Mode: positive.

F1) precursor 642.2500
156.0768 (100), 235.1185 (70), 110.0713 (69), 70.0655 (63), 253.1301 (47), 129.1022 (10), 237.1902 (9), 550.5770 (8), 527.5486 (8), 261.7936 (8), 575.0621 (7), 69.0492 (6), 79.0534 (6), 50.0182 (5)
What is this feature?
Fragment formulas: 156.0768 C6H10N3O2+, 110.0713 C5H8N3+, 70.0655 C4H8N+. Ion C29H36N7O10+, likely [M+H]+ of C29H35N7O10; structure open. Retention time: 0.9 min.
Possible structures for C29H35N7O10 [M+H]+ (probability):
  O=C(O)CC(NC(=O)C(Cc1ccc(O)cc1)NC(=O)C1CCC(=O)N1)C(=O)N1CCCC1C(=O)NC(Cc1cnc[nH]1)C(=O)O (in silico): 15%
  O=C(O)CC(NC(=O)C1CCC(=O)N1)C(=O)NC(Cc1ccc(O)cc1)C(=O)N1CCCC1C(=O)NC(Cc1cnc[nH]1)C(=O)O (in silico): 8%
  none of these: 77%

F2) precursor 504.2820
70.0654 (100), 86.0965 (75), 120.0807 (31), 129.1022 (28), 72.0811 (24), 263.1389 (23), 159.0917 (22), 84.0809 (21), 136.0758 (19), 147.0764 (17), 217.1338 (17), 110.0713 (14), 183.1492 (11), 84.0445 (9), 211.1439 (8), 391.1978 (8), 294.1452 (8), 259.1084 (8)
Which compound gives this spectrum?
Fragment formulas: 120.0807 C8H10N+, 86.0965 C5H12N+, 72.0811 C4H10N+, 70.0654 C4H8N+. Ion C25H38N5O6+, likely [M+H]+ of C25H37N5O6; structure open. Retention time: 2.8 min.
Possible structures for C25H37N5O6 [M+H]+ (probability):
  CC(C)CC(N)C(=O)N1CCCC1C(=O)NC(Cc1ccccc1)C(=O)NC(CCC(N)=O)C(=O)O (in silico): 17%
  CCC(C)C(N)C(=O)N1CCCC1C(=O)NC(Cc1ccccc1)C(=O)NC(CCC(N)=O)C(=O)O (in silico): 4%
  none of these: 79%

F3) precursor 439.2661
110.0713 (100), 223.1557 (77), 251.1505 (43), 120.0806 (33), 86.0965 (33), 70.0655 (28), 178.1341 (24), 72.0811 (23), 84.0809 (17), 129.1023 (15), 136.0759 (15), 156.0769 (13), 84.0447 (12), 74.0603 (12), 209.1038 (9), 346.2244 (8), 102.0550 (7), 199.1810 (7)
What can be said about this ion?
Ion C20H35N6O5+, likely [M+H]+ of C20H34N6O5; structure open. Retention time: 0.7 min.

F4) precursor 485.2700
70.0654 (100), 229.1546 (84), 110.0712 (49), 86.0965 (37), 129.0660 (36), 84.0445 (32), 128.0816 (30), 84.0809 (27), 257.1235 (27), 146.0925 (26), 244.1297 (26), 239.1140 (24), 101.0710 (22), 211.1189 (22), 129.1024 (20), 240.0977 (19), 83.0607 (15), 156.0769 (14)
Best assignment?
Peaks explained: 229.1546 C11H21N2O3+, 129.0660 C5H9N2O2+, 110.0712 C5H8N3+, 86.0965 C5H12N+, 84.0445 C4H6NO+, 70.0654 C4H8N+. Ion C21H37N6O7+, likely [M+H]+ of C21H36N6O7; structure open. Retention time: 0.8 min.
Possible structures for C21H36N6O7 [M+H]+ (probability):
  CCC(C)C(NC(=O)C1CCCN1C(=O)C(CCC(N)=O)NC(=O)C(N)CCC(N)=O)C(=O)O (in silico): 11%
  CC(C)CC(NC(=O)C1CCCN1C(=O)C(CCC(N)=O)NC(=O)C(N)CCC(N)=O)C(=O)O (in silico): 6%
  none of these: 83%

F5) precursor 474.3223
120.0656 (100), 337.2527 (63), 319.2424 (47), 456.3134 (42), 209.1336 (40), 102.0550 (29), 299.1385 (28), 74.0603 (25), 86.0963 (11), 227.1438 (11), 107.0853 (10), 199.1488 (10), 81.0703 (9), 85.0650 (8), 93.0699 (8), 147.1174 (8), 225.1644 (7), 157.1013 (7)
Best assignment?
The ion is C28H44NO5+. Retention time: 4.4 min.

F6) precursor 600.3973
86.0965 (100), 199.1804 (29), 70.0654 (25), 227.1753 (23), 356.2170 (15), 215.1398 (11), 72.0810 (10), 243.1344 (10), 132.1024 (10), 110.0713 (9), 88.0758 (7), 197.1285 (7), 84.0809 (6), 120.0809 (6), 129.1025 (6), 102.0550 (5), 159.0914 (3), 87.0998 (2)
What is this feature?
Fragments: 227.1753 C12H23N2O2+, 199.1804 C11H23N2O+, 86.0965 C5H12N+, 70.0654 C4H8N+. Ion C29H54N5O8+, likely [M+H]+ of C29H53N5O8; structure open. Retention time: 3.8 min.

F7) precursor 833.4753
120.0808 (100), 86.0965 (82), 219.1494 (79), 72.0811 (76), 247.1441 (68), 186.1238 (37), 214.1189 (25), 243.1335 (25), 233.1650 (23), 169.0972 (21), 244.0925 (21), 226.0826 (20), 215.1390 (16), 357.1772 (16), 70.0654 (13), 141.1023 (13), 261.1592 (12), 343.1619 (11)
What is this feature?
Ion C40H65N8O11+, likely [M+H]+ of C40H64N8O11; structure open. Retention time: 3.7 min.

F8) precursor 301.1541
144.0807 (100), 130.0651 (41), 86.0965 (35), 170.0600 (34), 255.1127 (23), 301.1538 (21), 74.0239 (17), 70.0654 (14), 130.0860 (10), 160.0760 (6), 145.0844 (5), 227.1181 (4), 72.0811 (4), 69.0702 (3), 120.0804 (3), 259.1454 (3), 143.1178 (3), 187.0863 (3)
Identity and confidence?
The ion is C17H21N2O3+. Retention time: 2.9 min.

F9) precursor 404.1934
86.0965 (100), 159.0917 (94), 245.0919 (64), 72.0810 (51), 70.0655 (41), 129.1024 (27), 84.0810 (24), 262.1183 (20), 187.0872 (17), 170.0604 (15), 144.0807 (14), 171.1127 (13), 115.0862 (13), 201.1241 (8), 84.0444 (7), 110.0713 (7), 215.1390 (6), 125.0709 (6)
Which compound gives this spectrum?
Ion C19H26N5O5+, likely [M+H]+ of C19H25N5O5; structure open. Retention time: 1.7 min.
Possible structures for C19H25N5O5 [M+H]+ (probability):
  CC(N)C(=O)NC(C)C(=O)NC(Cc1c[nH]c2ccccc12)C(=O)NCC(=O)O (in silico): 14%
  none of these: 86%

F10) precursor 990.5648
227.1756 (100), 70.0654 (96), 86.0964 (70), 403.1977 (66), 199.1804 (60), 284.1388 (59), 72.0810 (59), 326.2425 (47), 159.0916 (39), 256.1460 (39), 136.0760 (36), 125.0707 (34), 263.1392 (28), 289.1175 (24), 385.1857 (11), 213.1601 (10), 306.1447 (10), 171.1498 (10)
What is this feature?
Ion C51H76N9O11+, likely [M+H]+ of C51H75N9O11; structure open. Likely class: Polypeptides. Retention time: 3.9 min.

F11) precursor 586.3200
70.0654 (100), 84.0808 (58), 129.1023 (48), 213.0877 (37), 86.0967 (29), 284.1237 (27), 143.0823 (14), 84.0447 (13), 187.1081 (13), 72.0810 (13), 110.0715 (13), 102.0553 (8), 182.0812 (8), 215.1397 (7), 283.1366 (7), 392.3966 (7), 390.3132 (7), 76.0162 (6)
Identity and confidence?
Ion C25H44N7O9+, likely [M+H]+ of C25H43N7O9; structure open. Retention time: 1.9 min.
Possible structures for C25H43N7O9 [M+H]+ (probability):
  CC(NC(=O)C(CC(=O)O)NC(=O)C1CCCN1)C(=O)NC(C(=O)NC(CCCCN)C(=O)NCC(=O)O)C(C)C (in silico): 11%
  none of these: 89%

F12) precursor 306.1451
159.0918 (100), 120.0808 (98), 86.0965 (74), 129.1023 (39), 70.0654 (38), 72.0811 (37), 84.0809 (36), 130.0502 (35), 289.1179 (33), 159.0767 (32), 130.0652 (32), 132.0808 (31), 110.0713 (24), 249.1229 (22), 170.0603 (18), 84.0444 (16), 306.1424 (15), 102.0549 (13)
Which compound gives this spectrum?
Main product ions: 159.0918 C10H11N2+, 120.0808 C8H10N+, 86.0965 C5H12N+, 84.0809 C5H10N+, 72.0811 C4H10N+, 70.0654 C4H8N+. Tentative composition C15H20N3O4+. Retention time: 0.7 min.

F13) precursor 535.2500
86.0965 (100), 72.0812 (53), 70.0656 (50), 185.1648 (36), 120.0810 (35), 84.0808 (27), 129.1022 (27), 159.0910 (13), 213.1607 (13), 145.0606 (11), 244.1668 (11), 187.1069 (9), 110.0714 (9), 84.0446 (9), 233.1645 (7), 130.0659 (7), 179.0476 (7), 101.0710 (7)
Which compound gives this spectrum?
The ion is C24H35N6O8+. Another ion of the same compound would help confirm this. Retention time: 0.9 min.

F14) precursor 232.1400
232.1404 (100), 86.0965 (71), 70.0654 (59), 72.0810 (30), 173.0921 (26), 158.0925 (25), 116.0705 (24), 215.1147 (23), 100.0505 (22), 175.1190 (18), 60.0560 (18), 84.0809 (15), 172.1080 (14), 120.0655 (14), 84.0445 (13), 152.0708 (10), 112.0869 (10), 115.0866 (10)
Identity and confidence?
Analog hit: isoleucylarginine | CCC(C)C(N)C(=O)NC(CCCN=C(N)N)C(=O)O | [M+H]+ | delta -56.0626 | -C4H8. That gives C8H17N5O3 ([M+H]+). The link is tentative. Retention time: 0.3 min.

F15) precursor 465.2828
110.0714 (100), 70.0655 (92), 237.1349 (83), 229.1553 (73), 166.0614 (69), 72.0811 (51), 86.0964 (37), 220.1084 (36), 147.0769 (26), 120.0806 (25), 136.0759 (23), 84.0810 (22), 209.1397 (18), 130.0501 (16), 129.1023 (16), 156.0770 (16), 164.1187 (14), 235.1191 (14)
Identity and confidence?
Peaks explained: 110.0714 C5H8N3+, 70.0655 C4H8N+. Ion C22H37N6O5+, likely [M+H]+ of C22H36N6O5; structure open. Likely class: Polypeptides. Retention time: 0.7 min.

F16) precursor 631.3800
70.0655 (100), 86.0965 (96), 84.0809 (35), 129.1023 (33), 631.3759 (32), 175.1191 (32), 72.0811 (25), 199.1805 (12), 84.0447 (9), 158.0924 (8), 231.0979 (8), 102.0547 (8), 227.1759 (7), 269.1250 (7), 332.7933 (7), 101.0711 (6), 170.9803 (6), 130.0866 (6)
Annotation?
The ion is C27H51N8O9+. Retention time: 0.7 min.

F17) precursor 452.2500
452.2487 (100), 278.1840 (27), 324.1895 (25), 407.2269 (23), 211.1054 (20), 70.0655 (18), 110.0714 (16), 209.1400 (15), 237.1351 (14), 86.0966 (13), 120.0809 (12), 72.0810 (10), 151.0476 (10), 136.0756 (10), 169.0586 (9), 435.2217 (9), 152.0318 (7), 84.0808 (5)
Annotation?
Ion C19H35N5NaO6+, likely [M+Na]+ of C19H35N5O6; structure open. Retention time: 0.8 min.

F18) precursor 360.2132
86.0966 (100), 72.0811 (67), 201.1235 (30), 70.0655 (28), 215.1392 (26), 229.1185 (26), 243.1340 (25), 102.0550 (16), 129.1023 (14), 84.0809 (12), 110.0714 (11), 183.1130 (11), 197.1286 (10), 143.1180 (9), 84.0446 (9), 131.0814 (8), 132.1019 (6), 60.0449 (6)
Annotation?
Ion C16H30N3O6+, likely [M+H]+ of C16H29N3O6; structure open. Retention time: 2.3 min.
Possible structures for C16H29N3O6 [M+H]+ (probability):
  Val-Glu-Leu, CC(C)CC(NC(=O)C(CCC(=O)O)NC(=O)C(N)C(C)C)C(=O)O: 6%
  Glu-Val-Leu, CC(C)CC(NC(=O)C(NC(=O)C(N)CCC(=O)O)C(C)C)C(=O)O: 4%
  none of these: 90%

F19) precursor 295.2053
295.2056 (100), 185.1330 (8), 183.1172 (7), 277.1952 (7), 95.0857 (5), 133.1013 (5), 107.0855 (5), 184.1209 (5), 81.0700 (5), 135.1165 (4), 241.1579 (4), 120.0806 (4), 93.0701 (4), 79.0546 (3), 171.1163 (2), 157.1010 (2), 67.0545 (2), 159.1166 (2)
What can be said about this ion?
Main product ions: 277.1952 C21H25+, 185.1330 C14H17+, 183.1172 C14H15+. Level 4: C21H27O+. Retention time: 4.1 min.

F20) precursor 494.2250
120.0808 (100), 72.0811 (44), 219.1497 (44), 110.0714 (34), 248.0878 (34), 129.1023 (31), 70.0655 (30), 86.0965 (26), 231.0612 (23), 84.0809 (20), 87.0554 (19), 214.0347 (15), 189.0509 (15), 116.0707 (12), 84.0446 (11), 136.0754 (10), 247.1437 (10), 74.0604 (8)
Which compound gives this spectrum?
Assigned ions: 219.1497 C13H19N2O+, 120.0808 C8H10N+, 72.0811 C4H10N+. The ion is C22H32N5O8+. Likely class: Polypeptides. Retention time: 0.6 min.

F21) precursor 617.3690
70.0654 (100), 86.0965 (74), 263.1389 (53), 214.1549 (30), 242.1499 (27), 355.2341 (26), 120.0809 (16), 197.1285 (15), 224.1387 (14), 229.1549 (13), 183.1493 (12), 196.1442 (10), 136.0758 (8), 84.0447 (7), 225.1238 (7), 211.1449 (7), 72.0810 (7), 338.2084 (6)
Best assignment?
Ion C31H49N6O7+, likely [M+H]+ of C31H48N6O7; structure open. Retention time: 3.7 min.

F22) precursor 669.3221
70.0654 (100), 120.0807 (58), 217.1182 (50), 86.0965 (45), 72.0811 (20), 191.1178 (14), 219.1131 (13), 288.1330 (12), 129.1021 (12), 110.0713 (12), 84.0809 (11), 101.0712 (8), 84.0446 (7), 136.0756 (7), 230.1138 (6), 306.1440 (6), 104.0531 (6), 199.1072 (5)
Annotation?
Peaks explained: 217.1182 C9H17N2O4+, 191.1178 C11H15N2O+, 120.0807 C8H10N+, 86.0965 C5H12N+, 72.0811 C4H10N+, 70.0654 C4H8N+. The ion is C33H45N6O9+. Likely class: Carboxylic acids and derivatives. Retention time: 3.0 min.

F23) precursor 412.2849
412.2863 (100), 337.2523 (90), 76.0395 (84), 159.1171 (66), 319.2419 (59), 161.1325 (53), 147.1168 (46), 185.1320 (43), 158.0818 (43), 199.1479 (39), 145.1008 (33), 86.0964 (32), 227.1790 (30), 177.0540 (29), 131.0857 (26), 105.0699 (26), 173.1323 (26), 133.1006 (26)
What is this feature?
Assigned ions: 337.2523 C24H33O+, 76.0395 C2H6NO2+. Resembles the [M+H-2H2O]+ spectrum of Glycoursodeoxycholic acid (CC(CCC(=O)NCC(=O)O)C1CCC2C3C(O)CC4CC(O)CCC4(C)C3CCC12C, m/z 414.3003); the precursor differs by -H2. Ion formula C26H38NO3+. Treat the relationship as a lead only. Retention time: 4.1 min.

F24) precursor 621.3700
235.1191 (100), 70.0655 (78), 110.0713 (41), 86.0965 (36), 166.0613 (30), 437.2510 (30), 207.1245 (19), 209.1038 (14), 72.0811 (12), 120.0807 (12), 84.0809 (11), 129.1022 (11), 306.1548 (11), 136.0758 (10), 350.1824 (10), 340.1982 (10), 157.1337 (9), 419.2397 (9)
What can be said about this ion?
Main product ions: 235.1191 C11H15N4O2+, 70.0655 C4H8N+. Ion C29H49N8O7+, likely [M+H]+ of C29H48N8O7; structure open. Retention time: 2.5 min.

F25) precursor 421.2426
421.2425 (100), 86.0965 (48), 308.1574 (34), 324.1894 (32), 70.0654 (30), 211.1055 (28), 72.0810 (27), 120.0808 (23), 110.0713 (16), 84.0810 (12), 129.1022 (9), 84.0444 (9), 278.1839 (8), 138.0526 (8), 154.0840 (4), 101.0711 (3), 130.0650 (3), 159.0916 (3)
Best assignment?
Ion C19H34N4NaO5+, likely [M+Na]+ of C19H34N4O5; structure open. Retention time: 2.9 min.
Possible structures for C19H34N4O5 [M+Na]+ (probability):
  Ile-Gly-Leu-Pro, CCC(C)C(N)C(=O)NCC(=O)NC(CC(C)C)C(=O)N1CCCC1C(=O)O: 7%
  CCC(C)C(N)C(=O)NCC(=O)NC(C(=O)N1CCCC1C(=O)O)C(C)CC (in silico): 6%
  CCC(C)C(NC(=O)CNC(=O)C(N)CC(C)C)C(=O)N1CCCC1C(=O)O (in silico): 3%
  none of these: 84%

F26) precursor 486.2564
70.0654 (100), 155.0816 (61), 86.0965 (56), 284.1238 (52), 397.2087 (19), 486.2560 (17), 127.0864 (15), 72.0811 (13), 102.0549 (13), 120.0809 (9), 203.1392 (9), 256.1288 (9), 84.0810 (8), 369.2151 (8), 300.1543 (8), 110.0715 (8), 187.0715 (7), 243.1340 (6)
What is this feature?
Main product ions: 397.2087 C18H29N4O6+, 284.1238 C12H18N3O5+, 155.0816 C7H11N2O2+, 127.0864 C6H11N2O+, 86.0965 C5H12N+, 70.0654 C4H8N+. Ion C21H36N5O8+, likely [M+H]+ of C21H35N5O8; structure open. Retention time: 3.6 min.
Possible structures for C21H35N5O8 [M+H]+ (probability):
  CCC(C)C(NC(=O)C(CCC(=O)O)NC(=O)CNC(=O)C1CCCN1)C(=O)NC(C)C(=O)O (in silico): 7%
  CC(C)CC(NC(=O)C(CCC(=O)O)NC(=O)CNC(=O)C1CCCN1)C(=O)NC(C)C(=O)O (in silico): 3%
  none of these: 90%

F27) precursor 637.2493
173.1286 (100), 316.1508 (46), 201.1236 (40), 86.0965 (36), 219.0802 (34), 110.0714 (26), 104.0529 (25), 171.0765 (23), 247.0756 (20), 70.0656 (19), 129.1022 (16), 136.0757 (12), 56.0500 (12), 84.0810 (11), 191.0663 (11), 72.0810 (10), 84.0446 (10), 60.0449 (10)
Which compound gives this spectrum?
Ion C24H41N6O12S+, likely [M+H]+ of C24H40N6O12S; structure open. Likely class: Carboxylic acids and derivatives. Retention time: 2.1 min.
Possible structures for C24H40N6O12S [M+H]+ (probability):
  CSCCC(NC(=O)C(CC(=O)O)NC(=O)C(CC(C)C)NC(=O)C(N)CO)C(=O)NC(CC(=O)O)C(=O)NCC(=O)O (in silico): 19%
  none of these: 81%

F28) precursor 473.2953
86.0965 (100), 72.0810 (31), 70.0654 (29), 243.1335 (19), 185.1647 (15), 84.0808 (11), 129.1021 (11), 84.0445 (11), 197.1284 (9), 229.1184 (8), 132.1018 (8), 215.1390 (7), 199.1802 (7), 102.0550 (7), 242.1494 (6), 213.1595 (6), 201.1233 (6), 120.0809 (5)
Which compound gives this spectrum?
The ion is C22H41N4O7+. Retention time: 2.9 min.

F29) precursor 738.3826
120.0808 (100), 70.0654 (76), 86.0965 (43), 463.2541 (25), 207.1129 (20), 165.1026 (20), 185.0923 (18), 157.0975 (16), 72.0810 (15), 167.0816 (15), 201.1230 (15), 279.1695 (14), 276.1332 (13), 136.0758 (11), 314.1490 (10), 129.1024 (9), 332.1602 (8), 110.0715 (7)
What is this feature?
Ion C37H52N7O9+, likely [M+H]+ of C37H51N7O9; structure open. Retention time: 3.5 min.

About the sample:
Sample origin: Mus musculus
Instrument: Q Exactive
Method: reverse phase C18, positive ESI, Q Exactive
Extract: methanol-water (1:1)
Material: duodenum
Project: ABX 3D Mouse Plates 1-16
Tags: 3DMouse
